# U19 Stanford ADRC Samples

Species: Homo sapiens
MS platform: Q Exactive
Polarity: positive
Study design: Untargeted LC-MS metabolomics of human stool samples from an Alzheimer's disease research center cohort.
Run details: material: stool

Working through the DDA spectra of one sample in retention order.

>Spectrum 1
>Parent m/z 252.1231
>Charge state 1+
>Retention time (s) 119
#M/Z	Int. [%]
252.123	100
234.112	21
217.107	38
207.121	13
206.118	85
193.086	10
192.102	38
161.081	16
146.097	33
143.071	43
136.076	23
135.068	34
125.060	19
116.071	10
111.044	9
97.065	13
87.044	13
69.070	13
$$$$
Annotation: Likely formula C13H17NO4 ([M+H]+, ion C13H18NO4+).
Structure candidates for C13H17NO4 [M+H]+, most likely first: O=C(O)CCCCCC(=O)Nc1ccccc1O (in silico) 0.09 | Tyr-C4:0, CCCC(=O)NC(Cc1ccc(O)cc1)C(=O)O 0.04 | COC(=O)C=C(C)NC(C(=O)O)C1=CCC=CC1 0.04 | none of these 0.83
Peak assignments: 252.123 = C13H18NO4+ (precursor) | 234.112 = C13H16NO3+ (H2O lost) | 206.118 = C12H16NO2+ (CH2O2 lost) | 193.086 = C11H13O3+ (C2H5NO lost) | 192.102 = C11H14NO2+ (C2H4O2 lost) | 161.081 = C7H13O4+ (C6H5N lost) | 146.097 = C10H12N+ | 143.071 = C7H11O3+ | 136.076 = C8H10NO+ | 135.068 = C8H9NO+• | 125.060 = C7H9O2+ | 116.071 = C5H10NO2+ | 111.044 = C6H7O2+ | 97.065 = C6H9O+ | 87.044 = C4H7O2+ | 69.070 = C5H9+

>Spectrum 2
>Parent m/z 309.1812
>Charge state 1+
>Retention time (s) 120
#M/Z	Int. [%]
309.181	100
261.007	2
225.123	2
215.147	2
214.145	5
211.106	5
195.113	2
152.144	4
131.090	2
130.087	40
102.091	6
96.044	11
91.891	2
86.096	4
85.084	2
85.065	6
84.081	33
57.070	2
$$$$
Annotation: Tentative composition C16H25N2O4+.
Peak assignments: 309.181 = C16H25N2O4+ (precursor) | 225.123 = C11H17N2O3+ (C5H8O lost) | 214.145 = C11H20NO3+ (C5H5NO lost) | 195.113 = C10H15N2O2+ | 152.144 = C10H18N+ | 130.087 = C6H12NO2+ | 102.091 = C5H12NO+ | 96.044 = C5H6NO+ | 86.096 = C5H12N+ | 85.065 = C5H9O+ | 84.081 = C5H10N+ | 57.070 = C4H9+

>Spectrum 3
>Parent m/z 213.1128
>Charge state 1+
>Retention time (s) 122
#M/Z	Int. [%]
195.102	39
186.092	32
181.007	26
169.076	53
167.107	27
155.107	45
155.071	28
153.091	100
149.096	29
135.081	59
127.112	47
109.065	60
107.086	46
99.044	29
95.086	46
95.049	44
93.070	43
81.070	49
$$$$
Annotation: The ion is C11H17O4+.
Peak assignments: 195.102 = C11H15O3+ (H2O lost) | 167.107 = C10H15O2+ (CH2O2 lost) | 155.107 = C9H15O2+ (C2H2O2 lost) | 155.071 = C8H11O3+ (C3H6O lost) | 153.091 = C9H13O2+ (C2H4O2 lost) | 149.096 = C10H13O+ (CH2O2 + H2O lost) | 135.081 = C9H11O+ (C2H6O3 lost) | 127.112 = C8H15O+ (C3H2O3 lost) | 109.065 = C7H9O+ | 107.086 = C8H11+ | 99.044 = C5H7O2+ | 95.086 = C7H11+ | 95.049 = C6H7O+ | 93.070 = C7H9+ | 81.070 = C6H9+

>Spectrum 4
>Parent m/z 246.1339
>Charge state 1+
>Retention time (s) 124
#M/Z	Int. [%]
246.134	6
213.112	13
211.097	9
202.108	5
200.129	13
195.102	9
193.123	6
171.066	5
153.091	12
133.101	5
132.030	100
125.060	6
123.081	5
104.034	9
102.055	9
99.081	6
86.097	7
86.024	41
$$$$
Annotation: Likely formula C11H19NO5 ([M+H]+, ion C11H20NO5+). Likely class: Carboxylic acids and derivatives.
Structure candidates for C11H19NO5 [M+H]+, most likely first: CCCCCC(=O)CC(NCC(=O)O)C(=O)O (in silico) 0.21 | none of these 0.79
Peak assignments: 246.134 = C11H20NO5+ (precursor) | 211.097 = C11H15O4+ (H2O + NH3 lost) | 202.108 = C9H16NO4+ (C2H4O lost) | 200.129 = C10H18NO3+ (CH2O2 lost) | 171.066 = C8H11O4+ (C3H9NO lost) | 153.091 = C9H13O2+ (C2H7NO3 lost) | 133.101 = C10H13+ | 132.030 = C4H6NO4+ | 125.060 = C7H9O2+ | 123.081 = C8H11O+ | 104.034 = C3H6NO3+ | 102.055 = C4H8NO2+ | 99.081 = C6H11O+ | 86.097 = C5H12N+ | 86.024 = C3H4NO2+

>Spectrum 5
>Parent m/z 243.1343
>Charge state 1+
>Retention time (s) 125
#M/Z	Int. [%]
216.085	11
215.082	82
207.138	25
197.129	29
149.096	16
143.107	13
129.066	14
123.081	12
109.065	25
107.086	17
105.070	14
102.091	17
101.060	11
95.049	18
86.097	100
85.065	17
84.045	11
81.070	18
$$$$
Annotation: Likely formula C11H18N2O4 ([M+H]+, ion C11H19N2O4+).
Peak assignments: 197.129 = C10H17N2O2+ (CH2O2 lost) | 149.096 = C10H13O+ (CH6N2O3 lost) | 143.107 = C8H15O2+ | 129.066 = C5H9N2O2+ | 123.081 = C8H11O+ | 109.065 = C7H9O+ | 107.086 = C8H11+ | 105.070 = C8H9+ | 102.091 = C5H12NO+ | 101.060 = C5H9O2+ | 95.049 = C6H7O+ | 86.097 = C5H12N+ | 85.065 = C5H9O+ | 84.045 = C4H6NO+ | 81.070 = C6H9+

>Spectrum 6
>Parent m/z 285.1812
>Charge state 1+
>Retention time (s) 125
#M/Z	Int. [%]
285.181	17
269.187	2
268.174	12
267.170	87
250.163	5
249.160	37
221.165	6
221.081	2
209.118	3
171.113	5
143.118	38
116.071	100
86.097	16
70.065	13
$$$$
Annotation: Tentative composition C14H25N2O4+.
Peak assignments: 285.181 = C14H25N2O4+ (precursor) | 267.170 = C14H23N2O3+ (H2O lost) | 249.160 = C14H21N2O2+ (2 H2O lost) | 221.165 = C13H21N2O+ (CH2O2 + H2O lost) | 171.113 = C8H15N2O2+ | 143.118 = C7H15N2O+ | 116.071 = C5H10NO2+ | 86.097 = C5H12N+ | 70.065 = C4H8N+

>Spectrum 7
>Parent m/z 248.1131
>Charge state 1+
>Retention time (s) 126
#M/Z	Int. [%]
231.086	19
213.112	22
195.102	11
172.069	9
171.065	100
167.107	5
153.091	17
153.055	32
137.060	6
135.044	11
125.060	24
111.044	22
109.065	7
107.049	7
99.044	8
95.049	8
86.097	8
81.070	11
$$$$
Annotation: Likely formula C10H14O6 ([M+NH4]+, ion C10H18NO6+).
Peak assignments: 231.086 = C10H15O6+ (NH3 lost) | 171.065 = C8H11O4+ (C2H7NO2 lost) | 153.091 = C9H13O2+ (CH5NO4 lost) | 153.055 = C8H9O3+ (C2H9NO3 lost) | 137.060 = C8H9O2+ | 135.044 = C8H7O2+ | 125.060 = C7H9O2+ | 111.044 = C6H7O2+ | 109.065 = C7H9O+ | 107.049 = C7H7O+ | 99.044 = C5H7O2+ | 95.049 = C6H7O+ | 81.070 = C6H9+

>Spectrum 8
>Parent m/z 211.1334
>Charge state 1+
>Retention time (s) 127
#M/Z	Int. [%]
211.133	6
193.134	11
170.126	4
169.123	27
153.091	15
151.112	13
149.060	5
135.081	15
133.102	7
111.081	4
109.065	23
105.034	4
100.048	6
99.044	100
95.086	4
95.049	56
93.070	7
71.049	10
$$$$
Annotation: The ion is C12H19O3+.
Peak assignments: 211.133 = C12H19O3+ (precursor) | 169.123 = C10H17O2+ (C2H2O lost) | 153.091 = C9H13O2+ (C3H6O lost) | 151.112 = C10H15O+ (C2H4O2 lost) | 149.060 = C9H9O2+ (C3H10O lost) | 135.081 = C9H11O+ (C3H8O2 lost) | 133.102 = C10H13+ (C2H6O3 lost) | 109.065 = C7H9O+ | 99.044 = C5H7O2+ | 95.049 = C6H7O+ | 93.070 = C7H9+ | 71.049 = C4H7O+

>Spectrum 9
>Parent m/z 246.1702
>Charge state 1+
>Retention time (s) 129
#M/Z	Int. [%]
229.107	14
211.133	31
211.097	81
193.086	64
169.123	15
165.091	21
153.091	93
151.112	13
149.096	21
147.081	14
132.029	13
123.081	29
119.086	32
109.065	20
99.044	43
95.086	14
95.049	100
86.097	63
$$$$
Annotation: The ion is C12H24NO4+.
Peak assignments: 211.133 = C12H19O3+ (H2O + NH3 lost) | 169.123 = C10H17O2+ (C2H7NO2 lost) | 165.091 = C10H13O2+ (C2H11NO2 lost) | 153.091 = C9H13O2+ (C3H11NO2 lost) | 151.112 = C10H15O+ (C2H9NO3 lost) | 149.096 = C10H13O+ (C2H11NO3 lost) | 147.081 = C10H11O+ (C2H13NO3 lost) | 123.081 = C8H11O+ | 119.086 = C9H11+ | 109.065 = C7H9O+ | 99.044 = C5H7O2+ | 95.086 = C7H11+ | 95.049 = C6H7O+

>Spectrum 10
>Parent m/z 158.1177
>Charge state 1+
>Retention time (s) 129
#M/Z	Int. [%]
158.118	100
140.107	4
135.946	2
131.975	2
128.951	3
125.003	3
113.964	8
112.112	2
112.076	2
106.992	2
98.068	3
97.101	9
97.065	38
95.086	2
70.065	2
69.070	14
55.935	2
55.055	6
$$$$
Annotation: The ion is C8H16NO2+.
Peak assignments: 158.118 = C8H16NO2+ (precursor) | 140.107 = C8H14NO+ (H2O lost) | 112.112 = C7H14N+ (CH2O2 lost) | 112.076 = C6H10NO+ (C2H6O lost) | 97.101 = C7H13+ (CH3NO2 lost) | 97.065 = C6H9O+ (C2H7NO lost) | 95.086 = C7H11+ (CH5NO2 lost) | 70.065 = C4H8N+ (C4H8O2 lost) | 69.070 = C5H9+ (C3H7NO2 lost) | 55.055 = C4H7+

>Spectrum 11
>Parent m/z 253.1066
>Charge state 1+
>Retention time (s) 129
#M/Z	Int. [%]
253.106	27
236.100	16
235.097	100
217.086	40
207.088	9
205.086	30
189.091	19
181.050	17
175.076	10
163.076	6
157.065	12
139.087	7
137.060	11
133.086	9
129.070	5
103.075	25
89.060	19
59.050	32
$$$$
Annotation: Likely formula C13H16O5 ([M+H]+, ion C13H17O5+).
Peak assignments: 253.106 = C13H17O5+ (precursor) | 235.097 = C13H15O4+ (H2O lost) | 217.086 = C13H13O3+ (2 H2O lost) | 205.086 = C12H13O3+ (CH4O2 lost) | 189.091 = C12H13O2+ (CH2O2 + H2O lost) | 181.050 = C9H9O4+ (C4H8O lost) | 175.076 = C11H11O2+ (C2H6O3 lost) | 163.076 = C10H11O2+ (C3H6O3 lost) | 157.065 = C11H9O+ (C2H8O4 lost) | 137.060 = C8H9O2+ | 133.086 = C6H13O3+ | 129.070 = C10H9+ | 103.075 = C5H11O2+ | 89.060 = C4H9O2+ | 59.050 = C3H7O+

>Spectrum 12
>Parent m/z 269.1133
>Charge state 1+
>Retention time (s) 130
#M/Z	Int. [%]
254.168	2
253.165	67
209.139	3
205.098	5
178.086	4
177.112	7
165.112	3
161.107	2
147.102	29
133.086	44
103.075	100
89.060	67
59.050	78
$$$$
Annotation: The ion is C12H17N2O5+.
Peak assignments: 205.098 = C11H13N2O2+ (CH2O2 + H2O lost) | 178.086 = C10H12NO2+ (C2H5NO3 lost) | 133.086 = C6H13O3+ | 103.075 = C5H11O2+ | 89.060 = C4H9O2+ | 59.050 = C3H7O+

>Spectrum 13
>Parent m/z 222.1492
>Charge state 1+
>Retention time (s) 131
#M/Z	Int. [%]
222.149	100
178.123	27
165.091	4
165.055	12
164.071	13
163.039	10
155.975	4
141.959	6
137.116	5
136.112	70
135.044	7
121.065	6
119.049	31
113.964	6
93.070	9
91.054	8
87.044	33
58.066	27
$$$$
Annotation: The ion is C13H20NO2+.
Peak assignments: 222.149 = C13H20NO2+ (precursor) | 178.123 = C11H16NO+ (C2H4O lost) | 165.091 = C10H13O2+ (C3H7N lost) | 164.071 = C9H10NO2+ (C4H10 lost) | 136.112 = C9H14N+ (C4H6O2 lost) | 135.044 = C8H7O2+ (C5H13N lost) | 121.065 = C8H9O+ | 119.049 = C8H7O+ | 93.070 = C7H9+ | 91.054 = C7H7+ | 87.044 = C4H7O2+ | 58.066 = C3H8N+

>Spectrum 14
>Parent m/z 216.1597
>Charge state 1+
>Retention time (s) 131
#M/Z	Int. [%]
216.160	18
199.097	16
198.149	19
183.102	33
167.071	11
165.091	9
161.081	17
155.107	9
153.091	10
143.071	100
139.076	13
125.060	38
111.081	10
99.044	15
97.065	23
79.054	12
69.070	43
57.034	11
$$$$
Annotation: The ion is C11H22NO3+.
Peak assignments: 216.160 = C11H22NO3+ (precursor) | 198.149 = C11H20NO2+ (H2O lost) | 155.107 = C9H15O2+ (C2H7NO lost) | 153.091 = C9H13O2+ (C2H9NO lost) | 143.071 = C7H11O3+ (C4H11N lost) | 139.076 = C8H11O2+ (C3H11NO lost) | 111.081 = C7H11O+ | 99.044 = C5H7O2+ | 97.065 = C6H9O+ | 79.054 = C6H7+ | 69.070 = C5H9+ | 57.034 = C3H5O+

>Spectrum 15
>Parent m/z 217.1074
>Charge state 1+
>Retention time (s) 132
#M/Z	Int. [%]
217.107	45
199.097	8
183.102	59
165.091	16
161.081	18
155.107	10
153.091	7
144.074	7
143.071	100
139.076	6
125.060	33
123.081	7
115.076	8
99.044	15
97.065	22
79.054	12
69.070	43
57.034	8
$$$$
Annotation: The ion is C10H17O5+.
Peak assignments: 217.107 = C10H17O5+ (precursor) | 199.097 = C10H15O4+ (H2O lost) | 161.081 = C7H13O4+ (C3H4O lost) | 155.107 = C9H15O2+ (CH2O3 lost) | 153.091 = C9H13O2+ (CH2O2 + H2O lost) | 143.071 = C7H11O3+ (C3H6O2 lost) | 139.076 = C8H11O2+ (C2H6O3 lost) | 125.060 = C7H9O2+ (C3H8O3 lost) | 123.081 = C8H11O+ (C2H6O4 lost) | 115.076 = C6H11O2+ | 99.044 = C5H7O2+ | 97.065 = C6H9O+ | 79.054 = C6H7+ | 69.070 = C5H9+ | 57.034 = C3H5O+

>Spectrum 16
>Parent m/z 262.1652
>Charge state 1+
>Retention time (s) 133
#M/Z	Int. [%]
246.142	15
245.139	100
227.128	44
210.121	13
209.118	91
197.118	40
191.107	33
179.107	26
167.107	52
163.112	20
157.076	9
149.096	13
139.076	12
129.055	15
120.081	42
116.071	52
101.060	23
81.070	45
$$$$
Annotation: The ion is C12H24NO5+.
Peak assignments: 245.139 = C12H21O5+ (NH3 lost) | 227.128 = C12H19O4+ (H2O + NH3 lost) | 209.118 = C12H17O3+ (2 H2O + NH3 lost) | 197.118 = C11H17O3+ (CH7NO2 lost) | 191.107 = C12H15O2+ (H9NO3 lost) | 179.107 = C11H15O2+ (CH9NO3 lost) | 167.107 = C10H15O2+ (C2H9NO3 lost) | 163.112 = C11H15O+ (CH9NO4 lost) | 149.096 = C10H13O+ | 139.076 = C8H11O2+ | 129.055 = C6H9O3+ | 101.060 = C5H9O2+ | 81.070 = C6H9+

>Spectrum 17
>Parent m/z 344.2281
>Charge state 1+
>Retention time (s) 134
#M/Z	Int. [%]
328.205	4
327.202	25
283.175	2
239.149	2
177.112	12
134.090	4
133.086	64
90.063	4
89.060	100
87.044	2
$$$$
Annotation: heptaethylene glycol, OCCOCCOCCOCCOCCOCCOCCO; C14H30O8, [M+NH4]+. No standard was run. Likely class: Organooxygen compounds.
Structure candidates for C14H30O8 [M+NH4]+, most likely first: heptaethylene glycol, OCCOCCOCCOCCOCCOCCOCCO 0.96 | none of these 0.04
Peak assignments: 327.202 = C14H31O8+ (NH3 lost) | 177.112 = C8H17O4+ | 133.086 = C6H13O3+ | 89.060 = C4H9O2+

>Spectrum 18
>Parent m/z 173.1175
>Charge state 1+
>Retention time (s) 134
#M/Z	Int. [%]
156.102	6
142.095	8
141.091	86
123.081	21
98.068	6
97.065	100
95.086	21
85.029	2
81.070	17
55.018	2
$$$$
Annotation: Likely formula C9H16O3 ([M+H]+, ion C9H17O3+).
Structure candidates for C9H16O3 [M+H]+, most likely first: methyl 3-(oxan-3-yl)propanoate, COC(=O)CCC1CCCOC1 0.11 | none of these 0.89
Peak assignments: 141.091 = C8H13O2+ (CH4O lost) | 123.081 = C8H11O+ (CH6O2 lost) | 97.065 = C6H9O+ (C3H8O2 lost) | 95.086 = C7H11+ (C2H6O3 lost) | 81.070 = C6H9+ (C3H8O3 lost)

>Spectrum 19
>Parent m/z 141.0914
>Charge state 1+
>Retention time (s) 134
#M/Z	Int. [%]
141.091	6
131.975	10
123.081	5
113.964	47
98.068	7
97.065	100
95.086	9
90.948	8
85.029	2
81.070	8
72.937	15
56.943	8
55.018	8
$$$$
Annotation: The ion is C8H13O2+.
Structure candidates for C8H12O2 [M+H]+, most likely first: ethenyl hex-2-enoate, C=COC(=O)C=CCCC 0.23 | 6-ethenoxyhex-1-en-3-one, C=COCCCC(=O)C=C 0.07 | CCCC=CC(=O)CC=O (in silico) 0.05 | 5-oxooct-6-enal, CC=CC(=O)CCCC=O 0.04 | ethenyl 4-methylpent-2-enoate, C=COC(=O)C=CC(C)C 0.04 | none of these 0.57
Peak assignments: 141.091 = C8H13O2+ (precursor) | 123.081 = C8H11O+ (H2O lost) | 97.065 = C6H9O+ (C2H4O lost) | 95.086 = C7H11+ (CH2O2 lost) | 81.070 = C6H9+ (C2H4O2 lost) | 55.018 = C3H3O+ (C5H10O lost)

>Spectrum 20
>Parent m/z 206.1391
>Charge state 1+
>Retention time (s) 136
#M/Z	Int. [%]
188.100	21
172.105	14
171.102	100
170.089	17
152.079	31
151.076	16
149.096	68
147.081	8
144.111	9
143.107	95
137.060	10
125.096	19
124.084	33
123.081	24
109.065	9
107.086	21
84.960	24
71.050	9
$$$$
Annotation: Likely formula C9H16O4 ([M+NH4]+, ion C9H20NO4+).
Peak assignments: 171.102 = C9H15O3+ (H2O + NH3 lost) | 143.107 = C8H15O2+ (CH5NO2 lost) | 125.096 = C8H13O+ (CH7NO3 lost) | 123.081 = C8H11O+ (CH9NO3 lost) | 109.065 = C7H9O+ (C2H11NO3 lost) | 107.086 = C8H11+ (CH9NO4 lost) | 71.050 = C4H7O+

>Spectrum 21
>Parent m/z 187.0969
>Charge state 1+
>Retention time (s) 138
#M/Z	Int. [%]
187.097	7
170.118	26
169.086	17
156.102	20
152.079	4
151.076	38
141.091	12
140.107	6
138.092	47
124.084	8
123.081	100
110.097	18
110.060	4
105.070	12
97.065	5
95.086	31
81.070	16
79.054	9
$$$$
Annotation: Likely formula C9H14O4 ([M+H]+, ion C9H15O4+).
Peak assignments: 187.097 = C9H15O4+ (precursor) | 169.086 = C9H13O3+ (H2O lost) | 151.076 = C9H11O2+ (2 H2O lost) | 141.091 = C8H13O2+ (CH2O2 lost) | 123.081 = C8H11O+ (CH2O2 + H2O lost) | 105.070 = C8H9+ (CH6O4 lost) | 97.065 = C6H9O+ (C3H6O3 lost) | 95.086 = C7H11+ (C2H4O4 lost) | 81.070 = C6H9+ | 79.054 = C6H7+

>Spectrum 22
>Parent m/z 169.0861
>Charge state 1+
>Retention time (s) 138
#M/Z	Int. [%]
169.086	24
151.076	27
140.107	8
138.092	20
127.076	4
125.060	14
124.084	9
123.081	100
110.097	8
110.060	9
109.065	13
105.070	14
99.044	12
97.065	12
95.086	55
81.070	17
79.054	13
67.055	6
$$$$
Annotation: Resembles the [M+H]+ spectrum of Terrein (CCCC1CC(=O)C(=O)C1=O, m/z 155.0703); the precursor differs by +CH2. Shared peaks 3, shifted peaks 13. That gives C9H12O3 ([M+H]+). The scaffold is a hypothesis. Co-elutes with 21, which gives this ion as a fragment: possibly formed in the source.
Peak assignments: 169.086 = C9H13O3+ (precursor) | 151.076 = C9H11O2+ (H2O lost) | 127.076 = C7H11O2+ (C2H2O lost) | 125.060 = C7H9O2+ (C2H4O lost) | 123.081 = C8H11O+ (CH2O2 lost) | 109.065 = C7H9O+ (C2H4O2 lost) | 105.070 = C8H9+ (CH2O2 + H2O lost) | 99.044 = C5H7O2+ (C4H6O lost) | 97.065 = C6H9O+ (C3H4O2 lost) | 95.086 = C7H11+ (C2H2O3 lost) | 81.070 = C6H9+ (C3H4O3 lost) | 79.054 = C6H7+ (C3H6O3 lost) | 67.055 = C5H7+

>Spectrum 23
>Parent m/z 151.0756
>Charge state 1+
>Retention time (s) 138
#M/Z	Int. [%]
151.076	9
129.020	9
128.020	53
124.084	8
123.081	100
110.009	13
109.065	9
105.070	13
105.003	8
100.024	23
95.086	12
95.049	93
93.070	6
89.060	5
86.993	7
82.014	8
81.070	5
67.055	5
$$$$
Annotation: The ion is C9H11O2+.
Peak assignments: 151.076 = C9H11O2+ (precursor) | 123.081 = C8H11O+ (CO lost) | 109.065 = C7H9O+ (C2H2O lost) | 105.070 = C8H9+ (CH2O2 lost) | 95.086 = C7H11+ (C2O2 lost) | 95.049 = C6H7O+ (C3H4O lost) | 93.070 = C7H9+ (C2H2O2 lost) | 81.070 = C6H9+ (C3H2O2 lost) | 67.055 = C5H7+ (C4H4O2 lost)

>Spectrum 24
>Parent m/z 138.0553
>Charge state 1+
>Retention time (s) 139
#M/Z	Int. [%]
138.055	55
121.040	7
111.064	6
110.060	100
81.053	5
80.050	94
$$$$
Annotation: The ion is C7H8NO2+.
Peak assignments: 138.055 = C7H8NO2+ (precursor) | 110.060 = C6H8NO+ (CO lost) | 80.050 = C5H6N+ (C2H2O2 lost)

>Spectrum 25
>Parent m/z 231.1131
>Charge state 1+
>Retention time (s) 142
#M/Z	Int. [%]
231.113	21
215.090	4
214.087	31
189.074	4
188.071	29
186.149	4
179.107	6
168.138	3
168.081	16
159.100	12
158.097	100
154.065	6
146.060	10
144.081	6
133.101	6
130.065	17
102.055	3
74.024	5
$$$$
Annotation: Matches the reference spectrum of Tetrahydroharman-3-carboxylic acid. Formula C13H14N2O2, ion [M+H]+, structure CC1NC(C(=O)O)Cc2c1[nH]c1ccccc21. Class: Alkaloids and derivatives > Harmala alkaloids.
Peak assignments: 231.113 = C13H15N2O2+ (precursor) | 214.087 = C13H12NO2+ (NH3 lost) | 188.071 = C11H10NO2+ (C2H5N lost) | 168.081 = C12H10N+ (CH5NO2 lost) | 158.097 = C11H12N+ (C2H3NO2 lost) | 154.065 = C11H8N+ (C2H7NO2 lost) | 146.060 = C9H8NO+ (C4H7NO lost) | 144.081 = C10H10N+ (C3H5NO2 lost) | 130.065 = C9H8N+ indolylmethyl (quinolinium) | 102.055 = C4H8NO2+ | 74.024 = C2H4NO2+

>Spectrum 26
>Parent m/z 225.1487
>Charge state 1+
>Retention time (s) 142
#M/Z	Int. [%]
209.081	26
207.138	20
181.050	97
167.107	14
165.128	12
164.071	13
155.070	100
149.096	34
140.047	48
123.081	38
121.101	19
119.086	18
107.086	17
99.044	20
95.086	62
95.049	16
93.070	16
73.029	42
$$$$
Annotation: Likely formula C13H20O3 ([M+H]+, ion C13H21O3+).
Peak assignments: 207.138 = C13H19O2+ (H2O lost) | 167.107 = C10H15O2+ (C3H6O lost) | 165.128 = C11H17O+ (C2H4O2 lost) | 155.070 = C8H11O3+ (C5H10 lost) | 149.096 = C10H13O+ (C3H8O2 lost) | 140.047 = C7H8O3+• | 123.081 = C8H11O+ | 121.101 = C9H13+ | 119.086 = C9H11+ | 107.086 = C8H11+ | 99.044 = C5H7O2+ | 95.086 = C7H11+ | 95.049 = C6H7O+ | 93.070 = C7H9+ | 73.029 = C3H5O2+

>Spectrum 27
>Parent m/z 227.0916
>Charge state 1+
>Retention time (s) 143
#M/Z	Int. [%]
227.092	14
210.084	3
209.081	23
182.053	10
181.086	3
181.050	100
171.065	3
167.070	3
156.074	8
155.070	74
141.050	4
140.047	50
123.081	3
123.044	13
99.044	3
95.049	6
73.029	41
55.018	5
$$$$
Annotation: Likely formula C11H14O5 ([M+H]+, ion C11H15O5+). Likely class: Organooxygen compounds.
Structure candidates for C11H14O5 [M+H]+, most likely first: COc1cc(C(=O)CCO)cc(OC)c1O 0.44 | COc1cc(C(=O)CCO)cc(CO)c1O 0.03 | none of these 0.53
Peak assignments: 227.092 = C11H15O5+ (precursor) | 209.081 = C11H13O4+ (H2O lost) | 181.050 = C9H9O4+ (C2H6O lost) | 155.070 = C8H11O3+ (C3H4O2 lost) | 140.047 = C7H8O3+• | 123.044 = C7H7O2+ | 95.049 = C6H7O+ | 73.029 = C3H5O2+ | 55.018 = C3H3O+

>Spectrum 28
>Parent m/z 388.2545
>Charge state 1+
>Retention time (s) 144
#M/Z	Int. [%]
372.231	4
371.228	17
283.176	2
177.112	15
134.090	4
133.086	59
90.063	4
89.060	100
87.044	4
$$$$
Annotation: Octaethylene glycol, OCCOCCOCCOCCOCCOCCOCCOCCO; C16H34O9, [M+NH4]+. No standard was run. Likely class: Organooxygen compounds.
Structure candidates for C16H34O9 [M+NH4]+, most likely first: Octaethylene glycol, OCCOCCOCCOCCOCCOCCOCCOCCO 0.90 | none of these 0.10
Peak assignments: 371.228 = C16H35O9+ (NH3 lost) | 177.112 = C8H17O4+ | 133.086 = C6H13O3+ | 89.060 = C4H9O2+

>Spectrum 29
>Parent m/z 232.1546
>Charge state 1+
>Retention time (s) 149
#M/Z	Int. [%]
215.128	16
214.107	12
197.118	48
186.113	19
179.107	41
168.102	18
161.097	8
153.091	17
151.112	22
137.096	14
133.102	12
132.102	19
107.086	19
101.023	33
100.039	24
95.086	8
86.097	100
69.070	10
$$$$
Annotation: The ion is C11H22NO4+. Likely class: Carboxylic acids and derivatives.
Peak assignments: 215.128 = C11H19O4+ (NH3 lost) | 197.118 = C11H17O3+ (H2O + NH3 lost) | 186.113 = C9H16NO3+ (C2H6O lost) | 179.107 = C11H15O2+ (2 H2O + NH3 lost) | 168.102 = C9H14NO2+ (C2H8O2 lost) | 161.097 = C11H13O+ (H9NO3 lost) | 153.091 = C9H13O2+ (C2H9NO2 lost) | 151.112 = C10H15O+ (CH7NO3 lost) | 137.096 = C9H13O+ (C2H9NO3 lost) | 133.102 = C10H13+ (CH9NO4 lost) | 132.102 = C6H14NO2+ | 107.086 = C8H11+ | 101.023 = C4H5O3+ | 100.039 = C4H6NO2+ | 95.086 = C7H11+ | 86.097 = C5H12N+ | 69.070 = C5H9+
